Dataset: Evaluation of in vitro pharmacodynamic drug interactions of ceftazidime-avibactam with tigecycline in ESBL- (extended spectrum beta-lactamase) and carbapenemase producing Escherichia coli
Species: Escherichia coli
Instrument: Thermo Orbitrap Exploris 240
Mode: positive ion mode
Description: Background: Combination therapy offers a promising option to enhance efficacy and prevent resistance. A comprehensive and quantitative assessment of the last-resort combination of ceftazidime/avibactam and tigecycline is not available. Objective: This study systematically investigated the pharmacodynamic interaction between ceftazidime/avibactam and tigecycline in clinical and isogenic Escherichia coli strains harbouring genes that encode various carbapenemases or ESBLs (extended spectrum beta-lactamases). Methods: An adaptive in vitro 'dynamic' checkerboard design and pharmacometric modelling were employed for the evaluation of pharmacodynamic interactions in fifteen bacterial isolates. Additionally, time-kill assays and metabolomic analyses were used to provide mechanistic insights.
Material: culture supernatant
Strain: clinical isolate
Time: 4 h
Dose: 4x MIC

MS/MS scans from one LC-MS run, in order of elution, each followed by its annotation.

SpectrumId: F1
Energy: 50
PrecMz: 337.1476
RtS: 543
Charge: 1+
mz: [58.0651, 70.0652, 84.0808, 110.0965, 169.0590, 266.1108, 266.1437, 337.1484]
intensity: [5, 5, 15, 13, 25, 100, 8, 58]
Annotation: Ion C13H22N4NaO5+, likely [M+Na]+ of C13H22N4O5; structure open. Likely class: Polypeptides. Estimated probability 0.99.
Chance of each structure for C13H22N4O5 [M+Na]+: CC(NC(=O)C1CCCN1C(=O)C(C)NC(=O)CN)C(=O)O 0.22; CC(N)C(=O)NCC(=O)N1CCCC1C(=O)NC(C)C(=O)O (in silico) 0.04; something else 0.74
Peaks: m/z 337.1484 C13H22N4NaO5+ precursor; m/z 266.1108 C10H17N3NaO4+ (C3H5NO lost); m/z 169.0590 C5H10N2NaO3+ (C8H12N2O2 lost); m/z 110.0965 C7H12N+; m/z 84.0808 C5H10N+; m/z 70.0652 C4H8N+; m/z 58.0651 C3H8N+

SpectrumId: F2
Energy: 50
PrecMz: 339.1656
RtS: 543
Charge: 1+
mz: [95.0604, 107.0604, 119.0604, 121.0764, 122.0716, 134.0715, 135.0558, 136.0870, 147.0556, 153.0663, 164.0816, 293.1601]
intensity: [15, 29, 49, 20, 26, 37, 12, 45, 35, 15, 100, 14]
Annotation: Ion C15H23N4O5+, likely [M+H]+ of C15H22N4O5; structure open. Likely class: Carboxylic acids and derivatives. Estimated probability 0.92.
Peaks: m/z 293.1601 C14H21N4O3+ (CH2O2 lost); m/z 164.0816 C8H10N3O+ (C7H13NO4 lost); m/z 153.0663 C7H9N2O2+ (C8H14N2O3 lost); m/z 147.0556 C8H7N2O+ (C7H16N2O4 lost); m/z 136.0870 C7H10N3+; m/z 135.0558 C7H7N2O+; m/z 134.0715 C7H8N3+; m/z 122.0716 C6H8N3+; m/z 121.0764 C7H9N2+; m/z 119.0604 C7H7N2+; m/z 107.0604 C6H7N2+; m/z 95.0604 C5H7N2+

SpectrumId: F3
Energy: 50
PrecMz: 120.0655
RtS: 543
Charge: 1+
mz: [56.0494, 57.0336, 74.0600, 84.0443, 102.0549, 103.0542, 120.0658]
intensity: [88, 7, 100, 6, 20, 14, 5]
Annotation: Ion C4H10NO3+, likely [M+H]+ of C4H9NO3; structure open. Likely class: Carboxylic acids and derivatives. Estimated probability 1.00.
Chance of each structure for C4H9NO3 [M+H]+: threonine, CC(O)C(N)C(=O)O 0.16; something else 0.84
Peaks: m/z 120.0658 C4H10NO3+ precursor; m/z 102.0549 C4H8NO2+ (H2O lost); m/z 84.0443 C4H6NO+ (2 H2O lost); m/z 74.0600 C3H8NO+ (CH2O2 lost); m/z 57.0336 C3H5O+ (CH5NO2 lost); m/z 56.0494 C3H6N+ (CH2O2 + H2O lost)

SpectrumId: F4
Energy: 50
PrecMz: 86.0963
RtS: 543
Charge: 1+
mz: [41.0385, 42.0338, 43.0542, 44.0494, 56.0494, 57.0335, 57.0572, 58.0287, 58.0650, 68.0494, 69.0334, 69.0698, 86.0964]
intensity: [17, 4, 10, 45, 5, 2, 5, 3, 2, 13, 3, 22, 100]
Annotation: Ion formula C5H12N+; adduct and structure open. May be an in-source fragment. Estimated probability 1.00.
Peaks: m/z 86.0964 C5H12N+ precursor; m/z 69.0698 C5H9+ (NH3 lost); m/z 58.0650 C3H8N+ (C2H4 lost); m/z 56.0494 C3H6N+ (C2H6 lost); m/z 44.0494 C2H6N+ (C3H6 lost); m/z 43.0542 C3H7+ (C2H5N lost); m/z 42.0338 C2H4N+ (C3H8 lost); m/z 41.0385 C3H5+ (C2H7N lost)

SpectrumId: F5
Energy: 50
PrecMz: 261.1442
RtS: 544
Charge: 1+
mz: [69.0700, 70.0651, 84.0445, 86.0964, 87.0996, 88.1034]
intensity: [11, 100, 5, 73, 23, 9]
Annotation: Ion C11H21N2O5+, likely [M+H]+ of C11H20N2O5; structure open. Likely class: Carboxylic acids and derivatives. Estimated probability 0.98.
Peaks: m/z 86.0964 C5H12N+ (C6H9NO5 lost); m/z 84.0445 C4H6NO+ (C7H15NO4 lost); m/z 70.0651 C4H8N+ (C7H13NO5 lost); m/z 69.0700 C5H9+ (C6H12N2O5 lost)
